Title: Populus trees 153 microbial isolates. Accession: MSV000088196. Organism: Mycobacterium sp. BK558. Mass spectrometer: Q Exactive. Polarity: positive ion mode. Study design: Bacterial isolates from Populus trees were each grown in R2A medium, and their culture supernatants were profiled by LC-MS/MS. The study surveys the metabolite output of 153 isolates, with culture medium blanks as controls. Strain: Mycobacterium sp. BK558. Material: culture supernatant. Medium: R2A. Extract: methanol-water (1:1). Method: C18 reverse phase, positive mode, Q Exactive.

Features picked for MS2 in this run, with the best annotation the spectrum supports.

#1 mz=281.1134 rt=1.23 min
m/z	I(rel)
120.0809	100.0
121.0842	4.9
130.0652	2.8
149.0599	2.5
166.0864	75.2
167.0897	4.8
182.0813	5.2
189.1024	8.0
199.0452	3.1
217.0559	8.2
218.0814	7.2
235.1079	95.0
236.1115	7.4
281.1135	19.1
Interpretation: [M+H]+ of C13H16N2O5. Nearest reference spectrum Asp-Phe, NC(CC(=O)O)C(O)=NC(Cc1ccccc1)C(=O)O; the fit is partial, so an isomer is as likely. Belongs to Organic acids and derivatives / Carboxylic acids and derivatives.
Peaks: 281.1135 C13H17N2O5+ precursor | 235.1079 C12H15N2O3+ | 166.0864 C9H12NO2+ | 149.0599 C9H9O2+ | 130.0652 C9H8N+ | 120.0809 C8H10N+

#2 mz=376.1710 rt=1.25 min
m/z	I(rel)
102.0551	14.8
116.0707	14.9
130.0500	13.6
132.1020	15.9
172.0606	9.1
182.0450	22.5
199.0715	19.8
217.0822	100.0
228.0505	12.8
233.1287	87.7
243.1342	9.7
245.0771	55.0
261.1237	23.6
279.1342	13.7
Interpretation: C15H26N3O8+; most likely C15H25N3O8 as [M+H]+. No structure assigned.
Peaks: 279.1342 C14H19N2O4+ | 261.1237 C14H17N2O3+ | 245.0771 C9H13N2O6+ | 243.1342 C11H19N2O4+ | 233.1287 C13H17N2O2+ | 228.0505 C9H10NO6+ | 217.0822 C8H13N2O5+ | 199.0715 C8H11N2O4+ | 182.0450 C8H8NO4+ | 172.0606 C7H10NO4+ | 132.1020 C6H14NO2+ | 130.0500 C5H8NO3+ | 116.0707 C5H10NO2+ | 102.0551 C4H8NO2+

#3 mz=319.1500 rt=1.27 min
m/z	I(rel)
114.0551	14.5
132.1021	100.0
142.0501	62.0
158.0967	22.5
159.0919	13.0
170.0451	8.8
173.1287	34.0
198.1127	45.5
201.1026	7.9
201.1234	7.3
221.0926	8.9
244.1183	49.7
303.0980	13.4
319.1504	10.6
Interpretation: C13H23N2O7+; most likely C13H22N2O7 as [M+H]+. No structure assigned. Class: Carboxylic acids and derivatives.
Peaks: 319.1504 C13H23N2O7+ precursor | 244.1183 C11H18NO5+ | 221.0926 C11H13N2O3+ | 201.1234 C9H17N2O3+ | 201.1026 C12H13N2O+ | 198.1127 C10H16NO3+ | 173.1287 C8H17N2O2+ | 170.0451 C7H8NO4+ | 159.0919 C10H11N2+ | 158.0967 C11H12N+ | 142.0501 C6H8NO3+ | 132.1021 C6H14NO2+ | 114.0551 C5H8NO2+

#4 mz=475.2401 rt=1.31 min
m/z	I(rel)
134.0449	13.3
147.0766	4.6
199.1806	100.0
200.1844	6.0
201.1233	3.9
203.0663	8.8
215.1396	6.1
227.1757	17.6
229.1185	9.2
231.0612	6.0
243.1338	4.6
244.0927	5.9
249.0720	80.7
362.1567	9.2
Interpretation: C20H35N4O9+; most likely C20H34N4O9 as [M+H]+. No structure assigned.
Peaks: 362.1567 C14H24N3O8+ | 249.0720 C8H13N2O7+ | 244.0927 C9H14N3O5+ | 243.1338 C11H19N2O4+ | 231.0612 C8H11N2O6+ | 229.1185 C10H17N2O4+ | 227.1757 C12H23N2O2+ | 215.1396 C10H19N2O3+ | 203.0663 C7H11N2O5+ | 199.1806 C11H23N2O+ | 147.0766 C5H11N2O3+ | 134.0449 C4H8NO4+

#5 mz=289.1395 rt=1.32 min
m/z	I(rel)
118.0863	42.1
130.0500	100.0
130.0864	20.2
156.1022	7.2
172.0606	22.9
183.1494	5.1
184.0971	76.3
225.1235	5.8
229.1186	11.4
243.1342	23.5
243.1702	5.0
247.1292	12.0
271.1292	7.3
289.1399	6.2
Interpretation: C12H21N2O6+; most likely C12H20N2O6 as [M+H]+. No structure assigned. Class: Carboxylic acids and derivatives.
Peaks: 289.1399 C12H21N2O6+ precursor | 271.1292 C12H19N2O5+ | 247.1292 C10H19N2O5+ | 243.1342 C11H19N2O4+ | 229.1186 C10H17N2O4+ | 225.1235 C11H17N2O3+ | 184.0971 C9H14NO3+ | 183.1494 C10H19N2O+ | 172.0606 C7H10NO4+ | 156.1022 C8H14NO2+ | 130.0864 C6H12NO2+ | 130.0500 C5H8NO3+ | 118.0863 C5H12NO2+
Chance of each structure for C12H20N2O6 [M+H]+: CC(=O)NC(CCC(=O)NC(C(=O)O)C(C)C)C(=O)O (in silico): 15% | CCCC(NC(=O)CCC(NC(C)=O)C(=O)O)C(=O)O: 5% | something else: 80%

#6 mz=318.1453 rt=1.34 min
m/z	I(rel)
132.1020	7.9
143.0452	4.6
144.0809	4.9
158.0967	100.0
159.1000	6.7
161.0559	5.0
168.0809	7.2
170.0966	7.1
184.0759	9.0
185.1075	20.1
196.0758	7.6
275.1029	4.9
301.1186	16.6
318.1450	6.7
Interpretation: C16H20N3O4+; most likely C16H19N3O4 as [M+H]+. No structure assigned. Class: Harmala alkaloids.
Peaks: 318.1450 C16H20N3O4+ precursor | 301.1186 C16H17N2O4+ | 275.1029 C14H15N2O4+ | 196.0758 C13H10NO+ | 185.1075 C12H13N2+ | 184.0759 C12H10NO+ | 170.0966 C12H12N+ | 168.0809 C12H10N+ | 161.0559 C5H9N2O4+ | 158.0967 C11H12N+ | 144.0809 C10H10N+ | 143.0452 C5H7N2O3+ | 132.1020 C6H14NO2+
Chance of each structure for C16H19N3O4 [M+H]+: CC1NC(C(=O)NC(CO)C(=O)O)Cc2c1[nH]c1ccccc21 (in silico): 14% | something else: 86%

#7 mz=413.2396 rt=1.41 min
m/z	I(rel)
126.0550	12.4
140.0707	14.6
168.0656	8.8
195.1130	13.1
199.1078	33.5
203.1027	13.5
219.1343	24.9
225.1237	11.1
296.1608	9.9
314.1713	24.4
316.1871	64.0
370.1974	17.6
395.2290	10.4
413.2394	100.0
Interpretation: C19H33N4O6+; most likely C19H32N4O6 as [M+H]+. No structure assigned. Class: Polypeptides.
Peaks: 413.2394 C19H33N4O6+ precursor | 395.2290 C19H31N4O5+ | 370.1974 C17H28N3O6+ | 316.1871 C14H26N3O5+ | 314.1713 C14H24N3O5+ | 296.1608 C14H22N3O4+ | 225.1237 C11H17N2O3+ | 219.1343 C9H19N2O4+ | 203.1027 C8H15N2O4+ | 199.1078 C9H15N2O3+ | 195.1130 C10H15N2O2+ | 168.0656 C8H10NO3+ | 140.0707 C7H10NO2+ | 126.0550 C6H8NO2+
Chance of each structure for C19H32N4O6 [M+H]+: CC(C)C(NC(=O)C(NC(=O)C1CCCN1C(=O)C1CCCN1)C(C)O)C(=O)O (in silico): 20% | something else: 80%

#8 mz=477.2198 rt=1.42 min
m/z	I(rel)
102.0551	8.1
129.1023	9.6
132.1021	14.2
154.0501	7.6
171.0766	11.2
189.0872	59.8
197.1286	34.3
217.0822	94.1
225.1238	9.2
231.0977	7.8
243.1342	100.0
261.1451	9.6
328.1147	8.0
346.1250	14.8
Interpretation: C19H33N4O10+; most likely C19H32N4O10 as [M+H]+. No structure assigned.
Peaks: 346.1250 C13H20N3O8+ | 328.1147 C13H18N3O7+ | 261.1451 C11H21N2O5+ | 243.1342 C11H19N2O4+ | 231.0977 C9H15N2O5+ | 225.1238 C11H17N2O3+ | 217.0822 C8H13N2O5+ | 197.1286 C10H17N2O2+ | 189.0872 C7H13N2O4+ | 171.0766 C7H11N2O3+ | 154.0501 C7H8NO3+ | 132.1021 C6H14NO2+ | 102.0551 C4H8NO2+

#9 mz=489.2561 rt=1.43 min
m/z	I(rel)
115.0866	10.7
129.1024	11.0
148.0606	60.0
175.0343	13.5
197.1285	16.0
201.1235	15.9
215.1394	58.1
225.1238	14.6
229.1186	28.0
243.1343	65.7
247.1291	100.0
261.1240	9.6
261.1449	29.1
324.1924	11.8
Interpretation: C21H37N4O9+; most likely C21H36N4O9 as [M+H]+. No structure assigned. Class: Polypeptides.
Peaks: 324.1924 C16H26N3O4+ | 261.1449 C11H21N2O5+ | 261.1240 C14H17N2O3+ | 247.1291 C10H19N2O5+ | 243.1343 C11H19N2O4+ | 229.1186 C10H17N2O4+ | 225.1238 C11H17N2O3+ | 215.1394 C10H19N2O3+ | 201.1235 C9H17N2O3+ | 197.1285 C10H17N2O2+ | 175.0343 C5H7N2O5+ | 148.0606 C5H10NO4+ | 115.0866 C5H11N2O+

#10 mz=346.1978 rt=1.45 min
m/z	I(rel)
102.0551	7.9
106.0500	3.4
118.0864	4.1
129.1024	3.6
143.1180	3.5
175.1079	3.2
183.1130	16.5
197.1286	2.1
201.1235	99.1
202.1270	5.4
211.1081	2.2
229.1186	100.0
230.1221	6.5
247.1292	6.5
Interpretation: C15H28N3O6+; most likely C15H27N3O6 as [M+H]+. No structure assigned.
Peaks: 247.1292 C10H19N2O5+ | 229.1186 C10H17N2O4+ | 201.1235 C9H17N2O3+ | 183.1130 C9H15N2O2+ | 118.0864 C5H12NO2+ | 102.0551 C4H8NO2+
Chance of each structure for C15H27N3O6 [M+H]+: Val-Glu-Val, CC(C)C(N)C(=O)NC(CCC(=O)O)C(=O)NC(C(=O)O)C(C)C: 10% | Glu-Val-Val, CC(C)C(NC(=O)C(NC(=O)C(N)CCC(=O)O)C(C)C)C(=O)O: 4% | something else: 86%

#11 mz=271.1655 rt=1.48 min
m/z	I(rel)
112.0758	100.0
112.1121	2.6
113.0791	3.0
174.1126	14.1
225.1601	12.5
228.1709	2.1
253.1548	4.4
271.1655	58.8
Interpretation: C13H23N2O4+; most likely C13H22N2O4 as [M+H]+. No structure assigned. Class: Carboxylic acids and derivatives.
Peaks: 271.1655 C13H23N2O4+ precursor | 253.1548 C13H21N2O3+ | 225.1601 C12H21N2O2+ | 174.1126 C8H16NO3+ | 112.0758 C6H10NO+

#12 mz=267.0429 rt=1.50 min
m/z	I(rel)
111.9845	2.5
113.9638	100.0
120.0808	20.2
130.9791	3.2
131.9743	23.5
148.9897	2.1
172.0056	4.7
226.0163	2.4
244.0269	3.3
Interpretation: Unassigned.

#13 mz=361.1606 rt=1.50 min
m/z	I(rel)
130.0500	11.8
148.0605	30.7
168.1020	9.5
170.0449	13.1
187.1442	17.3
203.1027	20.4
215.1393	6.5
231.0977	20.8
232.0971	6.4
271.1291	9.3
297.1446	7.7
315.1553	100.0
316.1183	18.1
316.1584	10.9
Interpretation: C15H25N2O8+; most likely C15H24N2O8 as [M+H]+. No structure assigned. Class: Carboxylic acids and derivatives.
Peaks: 315.1553 C14H23N2O6+ | 297.1446 C14H21N2O5+ | 271.1291 C12H19N2O5+ | 232.0971 C13H14NO3+ | 231.0977 C9H15N2O5+ | 215.1393 C10H19N2O3+ | 203.1027 C8H15N2O4+ | 187.1442 C9H19N2O2+ | 170.0449 C7H8NO4+ | 168.1020 C9H14NO2+ | 148.0605 C5H10NO4+ | 130.0500 C5H8NO3+

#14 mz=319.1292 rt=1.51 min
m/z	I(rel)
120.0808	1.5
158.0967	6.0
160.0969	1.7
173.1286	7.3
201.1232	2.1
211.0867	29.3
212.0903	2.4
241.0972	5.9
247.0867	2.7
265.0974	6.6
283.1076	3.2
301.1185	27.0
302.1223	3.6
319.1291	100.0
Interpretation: Ion formula probably C16H19N2O5+.
Peaks: 319.1291 C16H19N2O5+ precursor | 301.1185 C16H17N2O4+ | 283.1076 C16H15N2O3+ | 265.0974 C16H13N2O2+ | 247.0867 C16H11N2O+ | 241.0972 C14H13N2O2+ | 211.0867 C13H11N2O+ | 160.0969 C7H14NO3+ | 158.0967 C11H12N+ | 120.0808 C8H10N+

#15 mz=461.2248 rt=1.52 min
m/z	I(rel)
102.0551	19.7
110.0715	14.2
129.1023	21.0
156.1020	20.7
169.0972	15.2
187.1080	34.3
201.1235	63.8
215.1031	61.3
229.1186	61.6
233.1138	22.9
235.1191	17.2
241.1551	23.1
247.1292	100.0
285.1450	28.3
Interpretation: C19H33N4O9+; most likely C19H32N4O9 as [M+H]+. No structure assigned.
Peaks: 285.1450 C13H21N2O5+ | 247.1292 C10H19N2O5+ | 241.1551 C12H21N2O3+ | 235.1191 C11H15N4O2+ | 233.1138 C9H17N2O5+ | 229.1186 C10H17N2O4+ | 215.1031 C9H15N2O4+ | 201.1235 C9H17N2O3+ | 187.1080 C8H15N2O3+ | 169.0972 C8H13N2O2+ | 156.1020 C8H14NO2+ | 110.0715 C5H8N3+ | 102.0551 C4H8NO2+

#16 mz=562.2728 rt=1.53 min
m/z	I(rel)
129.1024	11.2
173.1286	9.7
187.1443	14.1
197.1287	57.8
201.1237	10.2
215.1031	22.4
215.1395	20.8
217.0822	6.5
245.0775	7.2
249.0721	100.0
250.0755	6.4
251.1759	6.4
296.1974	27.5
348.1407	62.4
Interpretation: C23H40N5O11+; most likely C23H39N5O11 as [M+H]+. No structure assigned.
Peaks: 348.1407 C13H22N3O8+ | 296.1974 C15H26N3O3+ | 251.1759 C14H23N2O2+ | 249.0721 C8H13N2O7+ | 245.0775 C9H13N2O6+ | 217.0822 C8H13N2O5+ | 215.1395 C10H19N2O3+ | 215.1031 C9H15N2O4+ | 201.1237 C9H17N2O3+ | 197.1287 C10H17N2O2+ | 187.1443 C9H19N2O2+ | 173.1286 C8H17N2O2+

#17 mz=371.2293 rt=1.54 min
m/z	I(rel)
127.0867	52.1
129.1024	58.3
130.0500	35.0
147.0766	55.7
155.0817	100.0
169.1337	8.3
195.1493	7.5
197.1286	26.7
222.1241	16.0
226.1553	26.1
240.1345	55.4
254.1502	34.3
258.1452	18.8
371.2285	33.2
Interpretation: C17H31N4O5+; most likely C17H30N4O5 as [M+H]+. No structure assigned. Class: Polypeptides.
Peaks: 371.2285 C17H31N4O5+ precursor | 258.1452 C11H20N3O4+ | 254.1502 C12H20N3O3+ | 240.1345 C11H18N3O3+ | 226.1553 C11H20N3O2+ | 222.1241 C11H16N3O2+ | 197.1286 C10H17N2O2+ | 195.1493 C11H19N2O+ | 169.1337 C9H17N2O+ | 155.0817 C7H11N2O2+ | 147.0766 C5H11N2O3+ | 130.0500 C5H8NO3+ | 127.0867 C6H11N2O+

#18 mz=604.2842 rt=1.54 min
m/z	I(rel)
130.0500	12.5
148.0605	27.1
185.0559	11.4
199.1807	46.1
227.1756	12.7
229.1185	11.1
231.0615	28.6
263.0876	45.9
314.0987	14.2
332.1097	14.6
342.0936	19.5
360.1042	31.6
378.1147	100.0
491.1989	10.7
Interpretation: C25H42N5O12+; most likely C25H41N5O12 as [M+H]+. No structure assigned. Class: Carboxylic acids and derivatives.
Peaks: 491.1989 C19H31N4O11+ | 378.1147 C13H20N3O10+ | 360.1042 C13H18N3O9+ | 342.0936 C13H16N3O8+ | 332.1097 C12H18N3O8+ | 314.0987 C12H16N3O7+ | 263.0876 C9H15N2O7+ | 231.0615 C8H11N2O6+ | 229.1185 C10H17N2O4+ | 227.1756 C12H23N2O2+ | 199.1807 C11H23N2O+ | 185.0559 C7H9N2O4+ | 148.0605 C5H10NO4+ | 130.0500 C5H8NO3+

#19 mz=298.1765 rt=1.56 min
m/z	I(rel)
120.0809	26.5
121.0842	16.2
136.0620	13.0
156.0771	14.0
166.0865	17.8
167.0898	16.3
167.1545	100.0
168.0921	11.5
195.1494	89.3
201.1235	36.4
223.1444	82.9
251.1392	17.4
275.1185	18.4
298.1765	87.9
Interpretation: Ion formula probably C14H24N3O4+.
Peaks: 298.1765 C14H24N3O4+ precursor | 251.1392 C13H19N2O3+ | 223.1444 C12H19N2O2+ | 201.1235 C9H17N2O3+ | 195.1494 C11H19N2O+ | 167.1545 C10H19N2+ | 166.0865 C9H12NO2+ | 156.0771 C6H10N3O2+ | 120.0809 C8H10N+

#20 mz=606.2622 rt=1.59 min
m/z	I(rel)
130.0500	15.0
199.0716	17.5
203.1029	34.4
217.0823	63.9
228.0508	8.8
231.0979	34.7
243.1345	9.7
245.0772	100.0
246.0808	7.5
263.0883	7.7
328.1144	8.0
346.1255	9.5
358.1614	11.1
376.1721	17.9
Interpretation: C24H40N5O13+; most likely C24H39N5O13 as [M+H]+. No structure assigned.
Peaks: 376.1721 C15H26N3O8+ | 358.1614 C15H24N3O7+ | 346.1255 C13H20N3O8+ | 328.1144 C13H18N3O7+ | 263.0883 C9H15N2O7+ | 245.0772 C9H13N2O6+ | 243.1345 C11H19N2O4+ | 231.0979 C9H15N2O5+ | 228.0508 C9H10NO6+ | 217.0823 C8H13N2O5+ | 203.1029 C8H15N2O4+ | 199.0716 C8H11N2O4+ | 130.0500 C5H8NO3+

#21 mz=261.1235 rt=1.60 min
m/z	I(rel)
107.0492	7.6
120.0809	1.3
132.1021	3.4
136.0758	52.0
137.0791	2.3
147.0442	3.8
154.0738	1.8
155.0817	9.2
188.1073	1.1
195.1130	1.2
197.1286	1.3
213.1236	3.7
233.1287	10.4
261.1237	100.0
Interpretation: C14H16N2O3, [M+H]+: cyclo(tyrosyl-prolyl) or an isomer (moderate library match). C12CCCN1C(=O)C(Cc1ccc(O)cc1)N=C2O. Class: Organic acids and derivatives / Carboxylic acids and derivatives.
Peaks: 261.1237 C14H17N2O3+ precursor | 233.1287 C13H17N2O2+ | 188.1073 C12H14NO+ | 155.0817 C7H11N2O2+ | 147.0442 C9H7O2+ | 136.0758 C8H10NO+ | 107.0492 C7H7O+

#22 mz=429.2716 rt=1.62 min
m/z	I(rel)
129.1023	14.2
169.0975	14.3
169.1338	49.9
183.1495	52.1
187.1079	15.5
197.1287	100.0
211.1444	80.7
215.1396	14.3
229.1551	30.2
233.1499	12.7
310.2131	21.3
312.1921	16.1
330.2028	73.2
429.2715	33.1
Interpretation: Ion formula C20H37N4O6+; adduct and structure open. Class: Polypeptides.
Peaks: 429.2715 C20H37N4O6+ precursor | 330.2028 C15H28N3O5+ | 312.1921 C15H26N3O4+ | 310.2131 C16H28N3O3+ | 233.1499 C10H21N2O4+ | 229.1551 C11H21N2O3+ | 215.1396 C10H19N2O3+ | 211.1444 C11H19N2O2+ | 197.1287 C10H17N2O2+ | 187.1079 C8H15N2O3+ | 183.1495 C10H19N2O+ | 169.1338 C9H17N2O+ | 169.0975 C8H13N2O2+

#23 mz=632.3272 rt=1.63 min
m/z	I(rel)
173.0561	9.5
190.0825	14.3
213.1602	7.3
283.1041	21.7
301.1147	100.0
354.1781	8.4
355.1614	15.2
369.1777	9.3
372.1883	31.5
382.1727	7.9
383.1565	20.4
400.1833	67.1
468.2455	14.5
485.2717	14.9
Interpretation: C26H46N7O11+; most likely C26H45N7O11 as [M+H]+. No structure assigned.
Peaks: 382.1727 C16H24N5O6+ | 372.1883 C15H26N5O6+ | 369.1777 C16H25N4O6+ | 354.1781 C15H24N5O5+ | 301.1147 C11H17N4O6+ | 283.1041 C11H15N4O5+ | 213.1602 C11H21N2O2+ | 190.0825 C6H12N3O4+ | 173.0561 C6H9N2O4+

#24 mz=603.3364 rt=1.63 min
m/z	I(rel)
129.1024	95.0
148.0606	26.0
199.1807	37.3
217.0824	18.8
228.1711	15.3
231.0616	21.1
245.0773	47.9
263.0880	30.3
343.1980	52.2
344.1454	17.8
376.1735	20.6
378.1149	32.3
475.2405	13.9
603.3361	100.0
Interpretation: C26H47N6O10+; most likely C26H46N6O10 as [M+H]+. No structure assigned.
Peaks: 603.3361 C26H47N6O10+ precursor | 475.2405 C20H35N4O9+ | 378.1149 C13H20N3O10+ | 376.1735 C17H28O9+• | 344.1454 C14H22N3O7+ | 245.0773 C9H13N2O6+ | 231.0616 C8H11N2O6+ | 228.1711 C11H22N3O2+ | 217.0824 C8H13N2O5+ | 199.1807 C11H23N2O+ | 148.0606 C5H10NO4+

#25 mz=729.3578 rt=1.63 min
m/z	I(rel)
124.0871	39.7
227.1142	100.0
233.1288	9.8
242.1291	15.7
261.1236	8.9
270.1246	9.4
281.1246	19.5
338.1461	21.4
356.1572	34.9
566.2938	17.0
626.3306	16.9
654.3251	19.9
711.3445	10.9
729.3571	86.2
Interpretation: C34H49N8O10+; most likely C34H48N8O10 as [M+H]+. No structure assigned. Class: Polypeptides.
Peaks: 729.3571 C34H49N8O10+ precursor | 711.3445 C34H47N8O9+ | 654.3251 C32H44N7O8+ | 626.3306 C31H44N7O7+ | 566.2938 C25H40N7O8+ | 356.1572 C14H22N5O6+ | 281.1246 C12H17N4O4+ | 270.1246 C15H16N3O2+ | 261.1236 C14H17N2O3+ | 242.1291 C14H16N3O+ | 233.1288 C13H17N2O2+ | 227.1142 C9H15N4O3+ | 124.0871 C6H10N3+

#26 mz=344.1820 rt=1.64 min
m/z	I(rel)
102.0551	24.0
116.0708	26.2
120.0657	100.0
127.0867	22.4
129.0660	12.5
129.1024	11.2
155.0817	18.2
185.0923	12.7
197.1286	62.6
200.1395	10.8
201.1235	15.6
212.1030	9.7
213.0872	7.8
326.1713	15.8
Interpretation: C15H26N3O6+; most likely C15H25N3O6 as [M+H]+. No structure assigned.
Peaks: 326.1713 C15H24N3O5+ | 213.0872 C9H13N2O4+ | 212.1030 C9H14N3O3+ | 201.1235 C9H17N2O3+ | 200.1395 C9H18N3O2+ | 197.1286 C10H17N2O2+ | 185.0923 C8H13N2O3+ | 155.0817 C7H11N2O2+ | 129.0660 C5H9N2O2+ | 127.0867 C6H11N2O+ | 120.0657 C4H10NO3+ | 116.0708 C5H10NO2+ | 102.0551 C4H8NO2+

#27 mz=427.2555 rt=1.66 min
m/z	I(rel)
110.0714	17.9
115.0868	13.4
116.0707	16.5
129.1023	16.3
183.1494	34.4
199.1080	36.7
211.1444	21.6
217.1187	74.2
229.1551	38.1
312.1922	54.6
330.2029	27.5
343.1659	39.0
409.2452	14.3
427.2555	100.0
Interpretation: C20H35N4O6+; most likely C20H34N4O6 as [M+H]+. No structure assigned.
Peaks: 427.2555 C20H35N4O6+ precursor | 409.2452 C20H33N4O5+ | 330.2029 C15H28N3O5+ | 312.1922 C15H26N3O4+ | 229.1551 C11H21N2O3+ | 217.1187 C9H17N2O4+ | 211.1444 C11H19N2O2+ | 199.1080 C9H15N2O3+ | 183.1494 C10H19N2O+ | 116.0707 C5H10NO2+ | 115.0868 C5H11N2O+ | 110.0714 C5H8N3+

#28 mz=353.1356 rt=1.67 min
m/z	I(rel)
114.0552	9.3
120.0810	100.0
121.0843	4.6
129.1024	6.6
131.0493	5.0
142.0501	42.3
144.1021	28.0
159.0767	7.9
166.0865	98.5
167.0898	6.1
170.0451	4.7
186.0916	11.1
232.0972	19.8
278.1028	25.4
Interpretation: C16H21N2O7+; most likely C16H20N2O7 as [M+H]+. No structure assigned. Class: Carboxylic acids and derivatives.
Peaks: 278.1028 C14H16NO5+ | 232.0972 C13H14NO3+ | 186.0916 C12H12NO+ | 170.0451 C7H8NO4+ | 166.0865 C9H12NO2+ | 159.0767 C6H11N2O3+ | 144.1021 C7H14NO2+ | 142.0501 C6H8NO3+ | 131.0493 C9H7O+ | 120.0810 C8H10N+ | 114.0552 C5H8NO2+
Chance of each structure for C16H20N2O7 [M+H]+: O=C(O)CNC(CCC(=O)NC(Cc1ccccc1)C(=O)O)C(=O)O (in silico): 13% | O=C(O)CNC(=O)CCC(NC(Cc1ccccc1)C(=O)O)C(=O)O (in silico): 5% | something else: 82%

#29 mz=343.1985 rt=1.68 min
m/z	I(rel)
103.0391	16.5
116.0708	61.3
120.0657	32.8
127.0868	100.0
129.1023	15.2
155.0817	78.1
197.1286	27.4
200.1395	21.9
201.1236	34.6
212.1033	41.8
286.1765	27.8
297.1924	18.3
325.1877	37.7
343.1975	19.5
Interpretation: Ion formula C15H27N4O5+; adduct and structure open. Class: Polypeptides.
Peaks: 343.1975 C15H27N4O5+ precursor | 325.1877 C15H25N4O4+ | 297.1924 C14H25N4O3+ | 286.1765 C13H24N3O4+ | 212.1033 C9H14N3O3+ | 201.1236 C9H17N2O3+ | 200.1395 C9H18N3O2+ | 197.1286 C10H17N2O2+ | 155.0817 C7H11N2O2+ | 127.0868 C6H11N2O+ | 120.0657 C4H10NO3+ | 116.0708 C5H10NO2+ | 103.0391 C4H7O3+

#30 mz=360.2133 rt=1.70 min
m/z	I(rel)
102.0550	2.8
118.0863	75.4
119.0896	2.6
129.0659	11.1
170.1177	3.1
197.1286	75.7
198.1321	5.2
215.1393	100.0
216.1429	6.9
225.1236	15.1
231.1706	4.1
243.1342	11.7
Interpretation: C16H30N3O6+; most likely C16H29N3O6 as [M+H]+. No structure assigned.
Peaks: 243.1342 C11H19N2O4+ | 231.1706 C11H23N2O3+ | 225.1236 C11H17N2O3+ | 215.1393 C10H19N2O3+ | 197.1286 C10H17N2O2+ | 129.0659 C5H9N2O2+ | 118.0863 C5H12NO2+
Chance of each structure for C16H29N3O6 [M+H]+: Glu-Leu-Val, CC(C)CC(NC(=O)C(N)CCC(=O)O)C(=O)NC(C(=O)O)C(C)C: 20% | Glu-Ile-Val, CCC(C)C(NC(=O)C(N)CCC(=O)O)C(=O)NC(C(=O)O)C(C)C: 7% | something else: 73%
